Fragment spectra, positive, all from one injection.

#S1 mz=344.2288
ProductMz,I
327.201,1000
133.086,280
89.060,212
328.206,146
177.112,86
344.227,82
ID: Fragments: 327.201 C14H31O8+, 89.060 C4H9O2+. [M+NH4]+ of C14H30O8: heptaethylene glycol, OCCOCCOCCOCCOCCOCCOCCO. Class: Organooxygen compounds. Retention time: 2.3 min.
Possible structures for C14H30O8 [M+NH4]+ (probability): heptaethylene glycol, OCCOCCOCCOCCOCCOCCOCCO, p=0.97; other, p=0.03

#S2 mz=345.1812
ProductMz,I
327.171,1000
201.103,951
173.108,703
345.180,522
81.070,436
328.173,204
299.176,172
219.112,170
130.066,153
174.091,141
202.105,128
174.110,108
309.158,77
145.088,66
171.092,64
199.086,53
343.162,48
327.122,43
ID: Peaks explained: 327.171 C19H23N2O3+, 201.103 C12H13N2O+. Ion C19H25N2O4+, likely [M+H]+ of C19H24N2O4; structure open. Retention time: 2.9 min.

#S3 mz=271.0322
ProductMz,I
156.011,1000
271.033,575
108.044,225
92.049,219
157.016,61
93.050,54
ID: sulfamethizole, C9H10N4O2S2, [M+H]+, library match (level 2). SMILES Cc1nnc(NS(=O)(=O)c2ccc(N)cc2)s1 Stereochemistry is not determined. Compound class: Benzene and substituted derivatives. Retention time: 2.4 min.

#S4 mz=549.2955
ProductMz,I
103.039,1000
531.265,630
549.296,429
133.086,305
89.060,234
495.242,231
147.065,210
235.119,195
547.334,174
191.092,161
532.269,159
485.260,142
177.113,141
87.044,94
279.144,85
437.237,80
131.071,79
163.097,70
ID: Level 4: C21H41N8O9+. Retention time: 2.9 min.

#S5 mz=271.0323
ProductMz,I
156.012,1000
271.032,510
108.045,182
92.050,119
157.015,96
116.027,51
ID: sulfamethizole, C9H10N4O2S2, [M+H]+, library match (level 2). SMILES Cc1nnc(NS(=O)(=O)c2ccc(N)cc2)s1. Compound class: Benzene and substituted derivatives. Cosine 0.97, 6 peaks. Retention time: 2.5 min.

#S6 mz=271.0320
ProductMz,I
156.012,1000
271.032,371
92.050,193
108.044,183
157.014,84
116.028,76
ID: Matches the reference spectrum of sulfamethizole. Formula C9H10N4O2S2, ion [M+H]+, structure Cc1nnc(NS(=O)(=O)c2ccc(N)cc2)s1. Compound class: Benzene and substituted derivatives. Retention time: 2.4 min.

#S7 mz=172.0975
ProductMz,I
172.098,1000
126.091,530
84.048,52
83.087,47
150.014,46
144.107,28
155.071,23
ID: Ion C8H14NO3+, likely [M+H]+ of C8H13NO3; structure open. Class: Carboxylic acids and derivatives. Retention time: 2.2 min.

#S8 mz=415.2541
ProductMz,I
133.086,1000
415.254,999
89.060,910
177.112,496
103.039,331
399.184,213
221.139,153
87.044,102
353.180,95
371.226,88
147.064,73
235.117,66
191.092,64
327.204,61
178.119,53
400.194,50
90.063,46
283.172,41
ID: Formula C18H38O10, ion [M+H]+. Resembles Nonaethylene glycol (C(COCCOCCOCCOCCO)OCCOCCOCCOCCO) but not peak for peak; possibly an isomer. Class: Organooxygen compounds. Retention time: 2.6 min.

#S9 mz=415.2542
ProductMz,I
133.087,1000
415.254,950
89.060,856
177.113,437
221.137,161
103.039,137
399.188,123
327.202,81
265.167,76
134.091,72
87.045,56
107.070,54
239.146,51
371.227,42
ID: [M+H]+ of Nonaethylene glycol (C18H38O10); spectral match. OCCOCCOCCOCCOCCOCCOCCOCCOCCO. Class: Organic oxygen compounds > Organooxygen compounds. Retention time: 2.6 min.

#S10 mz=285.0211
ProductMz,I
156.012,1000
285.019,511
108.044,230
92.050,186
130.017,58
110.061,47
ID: Fragments: 130.017 C4H5ClN3+, 108.044 C6H6NO+, 92.050 C6H6N+. [M+H]+, C10H9ClN4O2S, Nc1ccc(S(=O)(=O)Nc2ccc(Cl)nn2)cc1, Sulfachloropyridazine [level 2] Ambiguous: Sulfaclozine (Nc1ccc(S(=O)(=O)Nc2cncc(Cl)n2)cc1) fits too. Belongs to Benzenoids / Benzene and substituted derivatives. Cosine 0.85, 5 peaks. Retention time: 2.8 min.

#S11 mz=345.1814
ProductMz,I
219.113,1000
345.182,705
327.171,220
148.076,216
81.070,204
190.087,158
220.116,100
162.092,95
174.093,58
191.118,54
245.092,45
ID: Ion C19H25N2O4+, likely [M+H]+ of C19H24N2O4; structure open. Class: Tetrahydroisoquinolines. Retention time: 2.7 min.
Possible structures for C19H24N2O4 [M+H]+ (probability): O=C(C1CCC(O)CC1)N1CC(=O)N2CCc3ccc(O)cc3C2C1 (in silico), p=0.13; O=C(C1CCCC(O)C1)N1CC(=O)N2CCc3ccc(O)cc3C2C1 (in silico), p=0.03; other, p=0.84

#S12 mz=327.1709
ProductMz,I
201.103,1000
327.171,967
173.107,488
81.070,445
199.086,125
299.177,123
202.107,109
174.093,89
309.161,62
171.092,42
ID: Assigned ions: 201.103 C12H13N2O+, 199.086 C12H11N2O+, 173.107 C11H13N2+, 171.092 C11H11N2+, 81.070 C6H9+. Ion C19H23N2O3+, likely [M+H]+ of C19H22N2O3; structure open. Retention time: 2.9 min.

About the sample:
Organism or sample type: Homo sapiens
MS platform: maXis
Study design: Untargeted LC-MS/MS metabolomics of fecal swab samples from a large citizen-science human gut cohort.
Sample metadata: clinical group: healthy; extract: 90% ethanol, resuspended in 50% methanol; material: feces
Dataset: AmericanGut3K dataset
Repository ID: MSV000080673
